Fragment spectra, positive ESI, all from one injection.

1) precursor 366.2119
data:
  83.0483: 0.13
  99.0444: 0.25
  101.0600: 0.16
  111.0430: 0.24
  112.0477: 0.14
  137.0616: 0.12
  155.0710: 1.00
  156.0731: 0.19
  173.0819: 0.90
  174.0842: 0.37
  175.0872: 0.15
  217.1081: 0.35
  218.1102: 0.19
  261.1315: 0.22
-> C16H32NO8+; most likely C16H28O8 as [M+NH4]+. No structure assigned. tR 3.8 min.
Peak formulas, by exact mass: m/z 83.0483 C5H7O+ | m/z 99.0444 C5H7O2+ | m/z 101.0600 C5H9O2+ | m/z 111.0430 C6H7O2+ | m/z 137.0616 C8H9O2+ | m/z 155.0710 C8H11O3+ | m/z 173.0819 C8H13O4+ loss of C8H19NO4 | m/z 217.1081 C10H17O5+ loss of C6H15NO3 | m/z 261.1315 C12H21O6+ loss of C4H11NO2

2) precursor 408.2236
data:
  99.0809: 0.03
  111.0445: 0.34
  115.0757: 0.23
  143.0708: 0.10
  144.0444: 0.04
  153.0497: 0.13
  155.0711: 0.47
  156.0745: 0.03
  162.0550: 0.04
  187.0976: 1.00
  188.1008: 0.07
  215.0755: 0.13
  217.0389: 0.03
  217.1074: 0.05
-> C18H34NO9+; most likely C18H30O9 as [M+NH4]+. No structure assigned. Class: Carboxylic acids and derivatives. tR 5.2 min.
Peak formulas, by exact mass: m/z 111.0445 C6H7O2+ | m/z 115.0757 C6H11O2+ | m/z 143.0708 C7H11O3+ | m/z 155.0711 C8H11O3+ | m/z 162.0550 C9H8NO2+ | m/z 187.0976 C9H15O4+ | m/z 215.0755 C6H15O8+ loss of C12H19NO | m/z 217.1074 C10H17O5+ loss of C8H17NO4
Candidates for C18H30O9 [M+NH4]+, with the chance of each: COC(=O)CCCCC(=O)OCCOCCOC(=O)CCCCC(=O)OC (in silico): 16% | CCCC(C(=O)OC)C(=O)OCCOCCOC(=O)C(CCC)C(=O)OC: 5% | COC(=O)C(C(=O)OCCOCCOC(=O)C(C(=O)OC)C(C)C)C(C)C: 5% | none of these: 74%

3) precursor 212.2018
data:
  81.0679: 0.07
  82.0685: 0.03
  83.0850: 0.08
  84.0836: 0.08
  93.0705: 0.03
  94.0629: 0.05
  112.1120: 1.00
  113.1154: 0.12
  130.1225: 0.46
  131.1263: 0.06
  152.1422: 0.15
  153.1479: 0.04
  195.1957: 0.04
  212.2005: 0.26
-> C13H26NO+; most likely C13H25NO as [M+H]+. No structure assigned. tR 3.4 min.
Peak formulas, by exact mass: m/z 83.0850 C6H11+ loss of C7H15NO | m/z 112.1120 C7H14N+ loss of C6H12O | m/z 130.1225 C7H16NO+ loss of C6H10 | m/z 152.1422 C10H18N+ loss of C3H8O | m/z 212.2005 precursor
Candidates for C13H25NO [M+H]+, with the chance of each: N-cyclohexyl-N-methylcyclohexanamine oxide, C[N+]([O-])(C1CCCCC1)C1CCCCC1 (in silico): 9% | 2-[cyclohexyl(methyl)amino]cyclohexan-1-ol, CN(C1CCCCC1)C1CCCCC1O: 7% | none of these: 84%

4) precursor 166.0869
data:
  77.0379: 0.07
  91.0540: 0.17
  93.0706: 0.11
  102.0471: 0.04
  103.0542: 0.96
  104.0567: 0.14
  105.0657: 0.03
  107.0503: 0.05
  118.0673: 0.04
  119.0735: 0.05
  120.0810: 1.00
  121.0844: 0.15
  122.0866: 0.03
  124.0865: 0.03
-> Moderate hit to Phenylalanine, NC(Cc1ccccc1)C(=O)O; C9H11NO2 as [M+H]+. The formula is firmer than the structure. Compound class: Carboxylic acids and derivatives. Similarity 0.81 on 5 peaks. tR 0.5 min.
Peak formulas, by exact mass: m/z 91.0540 C7H7+ loss of C2H5NO2 | m/z 93.0706 C7H9+ loss of C2H3NO2 | m/z 103.0542 C8H7+ loss of CH5NO2 | m/z 120.0810 C8H10N+ loss of CH2O2

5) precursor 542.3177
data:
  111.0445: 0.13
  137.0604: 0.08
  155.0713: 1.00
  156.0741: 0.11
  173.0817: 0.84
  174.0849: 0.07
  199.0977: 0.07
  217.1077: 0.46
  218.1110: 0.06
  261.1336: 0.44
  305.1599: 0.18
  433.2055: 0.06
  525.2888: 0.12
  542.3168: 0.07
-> C24H48NO12+; most likely C24H44O12 as [M+NH4]+. No structure assigned. Class: Carboxylic acids and derivatives. tR 4.2 min.
Peak formulas, by exact mass: m/z 111.0445 C6H7O2+ | m/z 137.0604 C8H9O2+ | m/z 155.0713 C8H11O3+ | m/z 173.0817 C8H13O4+ | m/z 199.0977 C10H15O4+ | m/z 217.1077 C10H17O5+ | m/z 261.1336 C12H21O6+ | m/z 305.1599 C14H25O7+ | m/z 525.2888 C24H45O12+ loss of NH3 | m/z 542.3168 precursor

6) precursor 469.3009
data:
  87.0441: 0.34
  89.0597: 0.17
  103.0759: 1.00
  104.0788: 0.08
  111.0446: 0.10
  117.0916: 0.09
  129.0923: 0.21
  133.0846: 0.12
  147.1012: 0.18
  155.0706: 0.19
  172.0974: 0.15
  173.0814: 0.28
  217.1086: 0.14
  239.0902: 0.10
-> Ion formula C22H45O10+; adduct and structure open. Another ion of the same compound would help confirm this. tR 4.1 min.
Peak formulas, by exact mass: m/z 87.0441 C4H7O2+ | m/z 89.0597 C4H9O2+ | m/z 103.0759 C5H11O2+ | m/z 111.0446 C6H7O2+ | m/z 117.0916 C6H13O2+ | m/z 129.0923 C7H13O2+ | m/z 133.0846 C6H13O3+ | m/z 155.0706 C8H11O3+ | m/z 173.0814 C8H13O4+ | m/z 217.1086 C10H17O5+ | m/z 239.0902 C12H15O5+

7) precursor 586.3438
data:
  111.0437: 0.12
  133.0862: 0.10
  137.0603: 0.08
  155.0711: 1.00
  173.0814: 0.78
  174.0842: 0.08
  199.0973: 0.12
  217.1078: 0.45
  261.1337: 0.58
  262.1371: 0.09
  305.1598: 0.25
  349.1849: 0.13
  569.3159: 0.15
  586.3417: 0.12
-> C26H52NO13+; most likely C26H48O13 as [M+NH4]+. No structure assigned. tR 4.2 min.
Peak formulas, by exact mass: m/z 111.0437 C6H7O2+ | m/z 133.0862 C6H13O3+ | m/z 137.0603 C8H9O2+ | m/z 155.0711 C8H11O3+ | m/z 173.0814 C8H13O4+ | m/z 199.0973 C10H15O4+ | m/z 217.1078 C10H17O5+ | m/z 261.1337 C12H21O6+ | m/z 305.1598 C14H25O7+ | m/z 349.1849 C16H29O8+ | m/z 569.3159 C26H49O13+ loss of NH3 | m/z 586.3417 precursor

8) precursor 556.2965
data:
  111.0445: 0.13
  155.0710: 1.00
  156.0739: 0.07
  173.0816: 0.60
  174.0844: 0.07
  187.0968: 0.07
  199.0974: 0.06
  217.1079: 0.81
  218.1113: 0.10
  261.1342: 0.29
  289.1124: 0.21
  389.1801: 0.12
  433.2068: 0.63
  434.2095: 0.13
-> C24H46NO13+; most likely C24H42O13 as [M+NH4]+. No structure assigned. Class: Carboxylic acids and derivatives. tR 4.1 min.
Peak formulas, by exact mass: m/z 111.0445 C6H7O2+ | m/z 155.0710 C8H11O3+ | m/z 173.0816 C8H13O4+ | m/z 187.0968 C9H15O4+ | m/z 199.0974 C10H15O4+ | m/z 217.1079 C10H17O5+ | m/z 261.1342 C12H21O6+ | m/z 289.1124 C9H21O10+
Candidates for C24H42O13 [M+NH4]+, with the chance of each: O=C(CCCCC(=O)OCCOCCOC(=O)CCCCC(=O)OCCOCCO)OCCOCCO (in silico): 18% | none of these: 82%

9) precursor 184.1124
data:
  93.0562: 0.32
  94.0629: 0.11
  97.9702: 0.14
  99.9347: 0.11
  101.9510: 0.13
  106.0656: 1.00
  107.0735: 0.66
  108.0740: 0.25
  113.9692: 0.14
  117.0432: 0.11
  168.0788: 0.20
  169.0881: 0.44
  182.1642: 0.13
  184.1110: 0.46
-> C13H14N+; most likely C13H13N as [M+H]+. No structure assigned. tR 6.5 min.
Peak formulas, by exact mass: m/z 106.0656 C7H8N+ loss of C6H6 | m/z 184.1110 precursor
Candidates for C13H13N [M+H]+, with the chance of each: 3-Methyl-N-phenylaniline, Cc1cccc(Nc2ccccc2)c1: 22% | 4-methyl-N-phenylaniline, Cc1ccc(Nc2ccccc2)cc1: 11% | 3-methyl-5-(1-phenylethenyl)-3H-pyrrole, C=C(C1=CC(C)C=N1)c1ccccc1: 7% | none of these: 60%

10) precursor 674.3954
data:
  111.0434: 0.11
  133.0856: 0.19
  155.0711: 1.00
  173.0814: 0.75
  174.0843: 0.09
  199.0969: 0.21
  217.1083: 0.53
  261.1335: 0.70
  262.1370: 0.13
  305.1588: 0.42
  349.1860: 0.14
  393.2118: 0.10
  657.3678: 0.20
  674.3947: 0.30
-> C30H60NO15+; most likely C30H56O15 as [M+NH4]+. No structure assigned. tR 4.3 min.
Peak formulas, by exact mass: m/z 111.0434 C6H7O2+ | m/z 133.0856 C6H13O3+ | m/z 155.0711 C8H11O3+ | m/z 173.0814 C8H13O4+ | m/z 199.0969 C10H15O4+ | m/z 217.1083 C10H17O5+ | m/z 261.1335 C12H21O6+ | m/z 305.1588 C14H25O7+ | m/z 349.1860 C16H29O8+ | m/z 393.2118 C18H33O9+ | m/z 657.3678 C30H57O15+ loss of NH3 | m/z 674.3947 precursor

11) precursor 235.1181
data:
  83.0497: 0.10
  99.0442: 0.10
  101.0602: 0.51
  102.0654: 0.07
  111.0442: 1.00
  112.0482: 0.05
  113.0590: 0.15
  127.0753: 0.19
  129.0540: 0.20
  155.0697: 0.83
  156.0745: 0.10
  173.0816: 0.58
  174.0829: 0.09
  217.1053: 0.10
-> C10H19O6+; most likely C10H18O6 as [M+H]+. No structure assigned. tR 2.6 min.
Peak formulas, by exact mass: m/z 83.0497 C5H7O+ loss of C5H12O5 | m/z 99.0442 C5H7O2+ loss of C5H12O4 | m/z 101.0602 C5H9O2+ loss of C5H10O4 | m/z 111.0442 C6H7O2+ loss of C4H12O4 | m/z 113.0590 C6H9O2+ loss of C4H10O4 | m/z 127.0753 C7H11O2+ loss of C3H8O4 | m/z 129.0540 C6H9O3+ loss of C4H10O3 | m/z 155.0697 C8H11O3+ loss of C2H8O3 | m/z 173.0816 C8H13O4+ loss of C2H6O2 | m/z 217.1053 C10H17O5+ loss of H2O
Candidates for C10H18O6 [M+H]+, with the chance of each: 6-[2-(2-hydroxyethoxy)ethoxy]-6-oxohexanoic acid, O=C(O)CCCCC(=O)OCCOCCO: 53% | bis(2-hydroxyethyl) hexanedioate, O=C(CCCCC(=O)OCCO)OCCO: 18% | none of these: 29%

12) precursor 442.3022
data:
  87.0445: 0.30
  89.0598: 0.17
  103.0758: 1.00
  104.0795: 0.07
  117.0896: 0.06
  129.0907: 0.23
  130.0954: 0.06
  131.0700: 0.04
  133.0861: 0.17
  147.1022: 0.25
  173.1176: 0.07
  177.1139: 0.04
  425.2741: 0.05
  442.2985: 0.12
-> C20H44NO9+; most likely C20H40O9 as [M+NH4]+. No structure assigned. Class: Organooxygen compounds. tR 4.0 min.
Peak formulas, by exact mass: m/z 87.0445 C4H7O2+ | m/z 89.0598 C4H9O2+ | m/z 103.0758 C5H11O2+ | m/z 117.0896 C6H13O2+ | m/z 129.0907 C7H13O2+ | m/z 131.0700 C6H11O3+ | m/z 133.0861 C6H13O3+ | m/z 173.1176 C9H17O3+ | m/z 425.2741 C20H41O9+ loss of NH3 | m/z 442.2985 precursor
Candidates for C20H40O9 [M+NH4]+, with the chance of each: C=CCOCCOCCOCCOCCOCCOCCOCCOCCOC: 44% | COCCOCCOCCOCCOCCOCCOCCC(=O)OC(C)(C)C: 4% | C=C(C)OCCOCCOCCOCCOCCOCCOCCOCCOC (in silico): 3% | none of these: 49%

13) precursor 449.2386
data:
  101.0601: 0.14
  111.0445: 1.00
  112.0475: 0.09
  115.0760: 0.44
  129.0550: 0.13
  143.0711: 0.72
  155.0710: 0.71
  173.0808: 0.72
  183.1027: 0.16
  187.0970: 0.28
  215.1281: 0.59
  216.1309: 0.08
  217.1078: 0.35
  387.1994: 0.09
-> Ion formula C21H37O10+; adduct and structure open. Another ion of the same compound would help confirm this. tR 5.0 min.
Peak formulas, by exact mass: m/z 101.0601 C5H9O2+ | m/z 111.0445 C6H7O2+ | m/z 115.0760 C6H11O2+ | m/z 129.0550 C6H9O3+ | m/z 143.0711 C7H11O3+ | m/z 155.0710 C8H11O3+ | m/z 173.0808 C8H13O4+ | m/z 183.1027 C10H15O3+ | m/z 187.0970 C9H15O4+ | m/z 215.1281 C11H19O4+ | m/z 217.1078 C10H17O5+ | m/z 387.1994 C19H31O8+ loss of C2H6O2

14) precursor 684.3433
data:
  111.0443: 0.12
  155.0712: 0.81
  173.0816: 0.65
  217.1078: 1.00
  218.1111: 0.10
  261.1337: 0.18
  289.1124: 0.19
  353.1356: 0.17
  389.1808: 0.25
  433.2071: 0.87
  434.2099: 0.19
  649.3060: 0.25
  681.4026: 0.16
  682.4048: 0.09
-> C30H54NO16+; most likely C30H50O16 as [M+NH4]+. No structure assigned. Class: Carboxylic acids and derivatives. tR 4.7 min.
Peak formulas, by exact mass: m/z 111.0443 C6H7O2+ | m/z 155.0712 C8H11O3+ | m/z 173.0816 C8H13O4+ | m/z 217.1078 C10H17O5+ | m/z 261.1337 C12H21O6+ | m/z 289.1124 C9H21O10+ | m/z 389.1808 C18H29O9+ | m/z 433.2071 C20H33O10+ | m/z 649.3060 C30H49O15+ loss of H2O + NH3
Candidates for C30H50O16 [M+NH4]+, with the chance of each: O=C(CCCCC(=O)OCCOCCOC(=O)CCCCC(=O)OCCOCCOC(=O)CCCCC(=O)OCCO)OCCO (in silico): 7% | O=C(O)CCCCC(=O)OCCOCCOC(=O)CCCCC(=O)OCCOCCOC(=O)CCCCC(=O)OCCOCCO (in silico): 6% | none of these: 87%

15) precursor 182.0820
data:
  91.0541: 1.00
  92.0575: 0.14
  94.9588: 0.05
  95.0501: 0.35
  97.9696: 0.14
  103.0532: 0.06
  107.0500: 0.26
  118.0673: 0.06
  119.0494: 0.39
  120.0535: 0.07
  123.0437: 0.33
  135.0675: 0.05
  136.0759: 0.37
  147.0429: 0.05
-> [M+H]+ of C9H11NO3. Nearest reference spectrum Tyrosine, NC(Cc1ccc(O)cc1)C(=O)O; the fit is partial, so an isomer is as likely. (Carboxylic acids and derivatives). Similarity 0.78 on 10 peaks. tR 0.4 min.
Peak formulas, by exact mass: m/z 91.0541 C7H7+ loss of C2H5NO3 | m/z 95.0501 C6H7O+ loss of C3H5NO2 | m/z 107.0500 C7H7O+ loss of C2H5NO2 | m/z 119.0494 C8H7O+ loss of CH5NO2 | m/z 123.0437 C7H7O2+ loss of C2H5NO | m/z 136.0759 C8H10NO+ loss of CH2O2 | m/z 147.0429 C9H7O2+ loss of H2O + NH3

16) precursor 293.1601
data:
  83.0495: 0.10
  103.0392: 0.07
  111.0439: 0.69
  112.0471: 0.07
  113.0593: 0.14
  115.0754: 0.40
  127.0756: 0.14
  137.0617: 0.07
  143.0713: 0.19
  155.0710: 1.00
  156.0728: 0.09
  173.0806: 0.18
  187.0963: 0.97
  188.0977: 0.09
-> C13H25O7+; most likely C13H24O7 as [M+H]+. No structure assigned. tR 3.6 min.
Peak formulas, by exact mass: m/z 83.0495 C5H7O+ | m/z 103.0392 C4H7O3+ loss of C9H18O4 | m/z 111.0439 C6H7O2+ loss of C7H18O5 | m/z 113.0593 C6H9O2+ loss of C7H16O5 | m/z 115.0754 C6H11O2+ loss of C7H14O5 | m/z 127.0756 C7H11O2+ loss of C6H14O5 | m/z 137.0617 C8H9O2+ loss of C5H16O5 | m/z 143.0713 C7H11O3+ loss of C6H14O4 | m/z 155.0710 C8H11O3+ loss of C5H14O4 | m/z 173.0806 C8H13O4+ loss of C5H12O3 | m/z 187.0963 C9H15O4+ loss of C4H10O3
Candidates for C13H24O7 [M+H]+, with the chance of each: COC(=O)CCCCC(=O)OCCOCCOCCO (in silico): 12% | none of these: 88%

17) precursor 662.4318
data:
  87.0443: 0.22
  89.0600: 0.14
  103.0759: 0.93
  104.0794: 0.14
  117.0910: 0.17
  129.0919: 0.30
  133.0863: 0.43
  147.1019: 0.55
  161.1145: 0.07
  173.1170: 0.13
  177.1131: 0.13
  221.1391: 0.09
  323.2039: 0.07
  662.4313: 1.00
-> C30H64NO14+; most likely C30H60O14 as [M+NH4]+. No structure assigned. tR 4.3 min.
Peak formulas, by exact mass: m/z 87.0443 C4H7O2+ | m/z 89.0600 C4H9O2+ | m/z 103.0759 C5H11O2+ | m/z 117.0910 C6H13O2+ | m/z 129.0919 C7H13O2+ | m/z 133.0863 C6H13O3+ | m/z 173.1170 C9H17O3+ | m/z 177.1131 C8H17O4+ | m/z 221.1391 C10H21O5+ | m/z 662.4313 precursor
Candidates for C30H60O14 [M+NH4]+, with the chance of each: C=CCOCCOCCOCCOCCOCCOCCOCCOCCOCCOCCOCCOCCOCCOC: 30% | COCCOCCOCCOCCOCCOCCOCCOCCOCCOCCOCCOCCOC1CCCCO1: 11% | COCCOCCOCCOCCOCCOCCOCCOCCOCCOCCOCCOCCC(=O)OC(C)(C)C: 5% | C=COCCCOCCOCCOCCOCCOCCOCCOCCOCCOCCOCCOCCOCCOC: 4% | none of these: 50%

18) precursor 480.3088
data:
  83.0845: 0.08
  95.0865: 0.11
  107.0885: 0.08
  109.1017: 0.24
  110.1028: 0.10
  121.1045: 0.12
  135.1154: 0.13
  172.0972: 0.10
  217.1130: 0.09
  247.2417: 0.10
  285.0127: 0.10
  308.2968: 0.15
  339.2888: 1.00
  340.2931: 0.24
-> Ion formula C23H47NO7P+; adduct and structure open. Class: Glycerophospholipids. tR 6.6 min.
Peak formulas, by exact mass: m/z 83.0845 C6H11+ | m/z 95.0865 C7H11+ | m/z 109.1017 C8H13+ | m/z 135.1154 C10H15+ | m/z 172.0972 C8H14NO3+ | m/z 247.2417 C18H31+ | m/z 308.2968 C20H38NO+ loss of C3H9O6P | m/z 339.2888 C21H39O3+ loss of C2H8NO4P

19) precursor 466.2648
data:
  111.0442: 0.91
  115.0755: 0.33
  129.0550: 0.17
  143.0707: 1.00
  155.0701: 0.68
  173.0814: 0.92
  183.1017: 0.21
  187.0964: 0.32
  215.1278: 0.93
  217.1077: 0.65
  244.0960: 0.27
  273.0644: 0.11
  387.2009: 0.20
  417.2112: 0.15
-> Ion formula C21H40NO10+; adduct and structure open. Class: Carboxylic acids and derivatives. tR 5.0 min.
Peak formulas, by exact mass: m/z 111.0442 C6H7O2+ | m/z 115.0755 C6H11O2+ | m/z 129.0550 C6H9O3+ | m/z 143.0707 C7H11O3+ | m/z 155.0701 C8H11O3+ | m/z 173.0814 C8H13O4+ | m/z 183.1017 C10H15O3+ | m/z 187.0964 C9H15O4+ | m/z 215.1278 C11H19O4+ | m/z 217.1077 C10H17O5+ | m/z 244.0960 C14H14NO3+ | m/z 387.2009 C19H31O8+ loss of C2H9NO2 | m/z 417.2112 C20H33O9+ loss of CH7NO

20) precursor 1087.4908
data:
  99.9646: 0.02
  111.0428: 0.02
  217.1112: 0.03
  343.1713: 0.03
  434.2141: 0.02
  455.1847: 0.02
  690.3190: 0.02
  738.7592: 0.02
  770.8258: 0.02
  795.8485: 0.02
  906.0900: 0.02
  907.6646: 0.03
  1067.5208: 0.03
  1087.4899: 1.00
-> Unknown. tR 6.7 min.

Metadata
MS platform: maXis
Sample metadata: method: C18 reversed phase, positive mode, LC-MS/MS, maXis Impact; run type: blank
Project: Swab background analysis of catchall buccal swabs
Keywords: Swab background
